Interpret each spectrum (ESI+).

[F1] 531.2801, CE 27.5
vs (>50%):
85.0655 [C5H9O+]	247.2059 [C17H27O+]	265.2166 [C17H29O2+]	283.2272 [C17H31O3+]
s (15-50%):
69.0707 [C5H9+]	81.0706 [C6H9+]	85.0292 [C4H5O2+]	93.0705 [C7H9+]	95.0862 [C7H11+]	105.0703 [C8H9+]	107.0860 [C8H11+]	111.0807 [C7H11O+]	119.0860 [C9H11+]	121.1017 [C9H13+]	133.1013 [C10H13+]	145.1013 [C11H13+]	147.1170 [C11H15+]	149.1328 [C11H17+]	159.1171 [C12H15+]	173.1328 [C13H17+]	187.1482 [C14H19+]	229.1951 [C17H25+]
Identity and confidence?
Ion formula C26H43O11+; adduct and structure open. (p = 0.96).

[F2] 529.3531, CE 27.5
vs (>50%):
67.0551 [C5H7+]	79.0550 [C6H7+]	81.0706 [C6H9+]	91.0549 [C7H7+]	93.0704 [C7H9+]	95.0861 [C7H11+]	105.0704 [C8H9+]	131.0858 [C10H11+]	256.2636	529.3540 [C32H49O6+ precursor]
s (15-50%):
55.0551 [C4H7+]	69.0707 [C5H9+]	87.0447 [C4H7O2+]	107.0860 [C8H11+]	109.1016 [C8H13+]	117.0702 [C9H9+]	119.0859 [C9H11+]	121.1015 [C9H13+]	133.1013 [C10H13+]	143.0859 [C11H11+]	145.1012 [C11H13+]	511.3379
Identity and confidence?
Ion formula C32H49O6+; adduct and structure open. (p = 0.98).

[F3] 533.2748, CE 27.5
vs (>50%):
69.0343 [C4H5O+]	81.0342 [C5H5O+]	81.0706 [C6H9+]	85.0291 [C4H5O2+]	97.0290 [C5H5O2+]	105.0704 [C8H9+]	109.0288 [C6H5O2+]	109.1016 [C8H13+]	119.0858 [C9H11+]	127.0392 [C6H7O3+]	145.1014 [C11H13+]	157.1014 [C12H13+]	267.2109 [C20H27+]	533.2736 [C29H41O9+ precursor]
s (15-50%):
67.0551 [C5H7+]	87.0083 [C3H3O3+]	93.0704 [C7H9+]	95.0861 [C7H11+]	107.0859 [C8H11+]	131.0857 [C10H11+]	159.1171 [C12H15+]	285.2215 [C20H29O+]
What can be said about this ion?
Ion formula C29H41O9+; adduct and structure open. (p = 0.97).

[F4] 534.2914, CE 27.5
vs (>50%):
107.0860 [C8H11+]	251.2008 [C16H27O2+]
s (15-50%):
69.0343 [C4H5O+]	81.0343 [C5H5O+]	81.0706 [C6H9+]	85.0291 [C4H5O2+]	87.0082 [C3H3O3+]	93.0705 [C7H9+]	95.0861 [C7H11+]	97.0290 [C5H5O2+]	105.0705 [C8H9+]	109.0289 [C6H5O2+]	109.1016 [C8H13+]	119.0860 [C9H11+]	121.1015 [C9H13+]	127.0394 [C6H7O3+]	159.1172 [C12H15+]	163.1482 [C12H19+]	215.1796 [C16H23+]	233.1902 [C16H25O+]
m (4-15%):
133.1012 [C10H13+]	135.1171 [C10H15+]
What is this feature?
C25H44NO11+; most likely C25H40O11 as [M+NH4]+. No structure assigned. (p = 0.96).

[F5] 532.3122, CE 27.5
vs (>50%):
85.0291 [C4H5O2+]	127.0393 [C6H7O3+]
s (15-50%):
55.0187 [C3H3O+]	69.0343 [C4H5O+]	79.0549 [C6H7+]	81.0343 [C5H5O+]	81.0705 [C6H9+]	85.0655 [C5H9O+]	87.0083 [C3H3O3+]	93.0707 [C7H9+]	95.0861 [C7H11+]	97.0293 [C5H5O2+]	105.0186 [C3H5O4+]	107.0860 [C8H11+]	109.0292 [C6H5O2+]	121.1014 [C9H13+]	145.0496 [C6H9O4+]	149.1326 [C11H17+]	159.0287 [C6H7O5+]	231.0494	231.2112 [C17H27+]	249.2225 [C17H29O+]
What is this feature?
C26H46NO10+; most likely C26H42O10 as [M+NH4]+. No structure assigned. (p = 0.95).

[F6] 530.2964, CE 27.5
vs (>50%):
81.0706 [C6H9+]	85.0291 [C4H5O2+]	127.0392 [C6H7O3+]	229.1953 [C17H25+]
s (15-50%):
67.0550 [C5H7+]	69.0343 [C4H5O+]	81.0342 [C5H5O+]	87.0084 [C3H3O3+]	93.0704 [C7H9+]	95.0859 [C7H11+]	97.0287 [C5H5O2+]	105.0187 [C3H5O4+]	105.0703 [C8H9+]	107.0860 [C8H11+]	109.0289 [C6H5O2+]	119.0860 [C9H11+]	133.1012 [C10H13+]	145.0496 [C6H9O4+]	147.1170 [C11H15+]	159.1173 [C12H15+]	173.1329 [C13H17+]	247.2057 [C17H27O+]
Which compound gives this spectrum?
C26H44NO10+; most likely C26H40O10 as [M+NH4]+. No structure assigned. (p = 0.99).

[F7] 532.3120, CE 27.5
vs (>50%):
85.0291 [C4H5O2+]	85.0656 [C5H9O+]	127.0393 [C6H7O3+]	149.1326 [C11H17+]
s (15-50%):
69.0344 [C4H5O+]	69.0707 [C5H9+]	81.0342 [C5H5O+]	81.0707 [C6H9+]	87.0084 [C3H3O3+]	93.0707 [C7H9+]	95.0862 [C7H11+]	97.0288 [C5H5O2+]	105.0187 [C3H5O4+]	107.0861 [C8H11+]	109.0290 [C6H5O2+]	119.0858 [C9H11+]	121.1015 [C9H13+]	145.0498 [C6H9O4+]	159.0289 [C6H7O5+]	184.0735 [C9H12O4+•]	231.2111 [C17H27+]	249.2217 [C17H29O+]
Identity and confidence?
C26H46NO10+; most likely C26H42O10 as [M+NH4]+. No structure assigned. (p = 0.95).

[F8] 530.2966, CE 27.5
vs (>50%):
85.0291 [C4H5O2+]	95.0862 [C7H11+]	127.0393 [C6H7O3+]	247.2061 [C17H27O+]
s (15-50%):
69.0344 [C4H5O+]	81.0342 [C5H5O+]	81.0706 [C6H9+]	85.0654 [C5H9O+]	87.0083 [C3H3O3+]	93.0706 [C7H9+]	97.0291 [C5H5O2+]	105.0189 [C3H5O4+]	105.0704 [C8H9+]	107.0864 [C8H11+]	109.0287 [C6H5O2+]	119.0856 [C9H11+]	133.1014 [C10H13+]	145.0496 [C6H9O4+]	147.1164 [C11H15+]	159.0292 [C6H7O5+]	159.1172 [C12H15+]	229.1952 [C17H25+]
Identity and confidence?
C26H44NO10+; most likely C26H40O10 as [M+NH4]+. No structure assigned. (p = 0.99).

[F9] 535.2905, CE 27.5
vs (>50%):
69.0343 [C4H5O+]	81.0342 [C5H5O+]	85.0291 [C4H5O2+]	109.0289 [C6H5O2+]	127.0393 [C6H7O3+]	269.2264 [C20H29+]
s (15-50%):
67.0551 [C5H7+]	69.0707 [C5H9+]	81.0705 [C6H9+]	87.0083 [C3H3O3+]	95.0861 [C7H11+]	97.0289 [C5H5O2+]	105.0188 [C3H5O4+]	105.0703 [C8H9+]	107.0859 [C8H11+]	109.1016 [C8H13+]	119.0860 [C9H11+]	145.0498 [C6H9O4+]	145.1011 [C11H13+]	159.0291 [C6H7O5+]	159.1168 [C12H15+]	287.2365
Which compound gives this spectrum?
Ion formula probably C29H43O9+. (p = 0.82).

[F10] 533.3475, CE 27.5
vs (>50%):
67.0551 [C5H7+]	79.0550 [C6H7+]	93.0705 [C7H9+]	107.0861 [C8H11+]	135.0806 [C9H11O+]	199.0967 [C10H15O4+]	255.1229 [C13H19O5+]	335.2584 [C21H35O3+]
s (15-50%):
81.0706 [C6H9+]	91.0548 [C7H7+]	95.0862 [C7H11+]	105.0703 [C8H9+]	107.0498 [C7H7O+]	109.1016 [C8H13+]	117.0703 [C9H9+]	119.0859 [C9H11+]	121.1015 [C9H13+]	131.0858 [C10H11+]	163.0755 [C10H11O2+]	261.2215 [C18H29O+]	515.3339
m (4-15%):
135.1170 [C10H15+]
What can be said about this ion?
Ion formula C31H49O7+; adduct and structure open. (p = 0.98).

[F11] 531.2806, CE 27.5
vs (>50%):
265.2164 [C17H29O2+]
s (15-50%):
81.0706 [C6H9+]	85.0655 [C5H9O+]	95.0862 [C7H11+]	107.0859 [C8H11+]	109.1017 [C8H13+]	247.2058 [C17H27O+]	283.2271 [C17H31O3+]
m (4-15%):
67.0552 [C5H7+]	69.0706 [C5H9+]	85.0291 [C4H5O2+]	93.0705 [C7H9+]	105.0703 [C8H9+]	119.0859 [C9H11+]	121.1016 [C9H13+]	123.1171 [C9H15+]	133.1014 [C10H13+]	145.1017 [C11H13+]	147.1172 [C11H15+]	159.1172 [C12H15+]	173.1322 [C13H17+]	229.1954 [C17H25+]
Annotation?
Ion formula C26H43O11+; adduct and structure open. (p = 0.96).

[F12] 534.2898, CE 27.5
vs (>50%):
107.0860 [C8H11+]	163.1483 [C12H19+]	251.2007 [C16H27O2+]
s (15-50%):
55.0551 [C4H7+]	81.0705 [C6H9+]	91.0547 [C7H7+]	93.0705 [C7H9+]	95.0861 [C7H11+]	105.0703 [C8H9+]	109.1016 [C8H13+]	119.0859 [C9H11+]	121.1015 [C9H13+]	145.1013 [C11H13+]	159.1170 [C12H15+]	189.1639 [C14H21+]	215.1799 [C16H23+]	233.1903 [C16H25O+]	269.1286	287.1399
m (4-15%):
67.0549 [C5H7+]	79.0548 [C6H7+]	85.0290 [C4H5O2+]
What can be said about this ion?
C25H44NO11+; most likely C25H40O11 as [M+NH4]+. No structure assigned. (p = 0.95).

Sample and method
Source given for the study: Adiantum capillus-veneris
Mass spectrometer: Q Exactive
Data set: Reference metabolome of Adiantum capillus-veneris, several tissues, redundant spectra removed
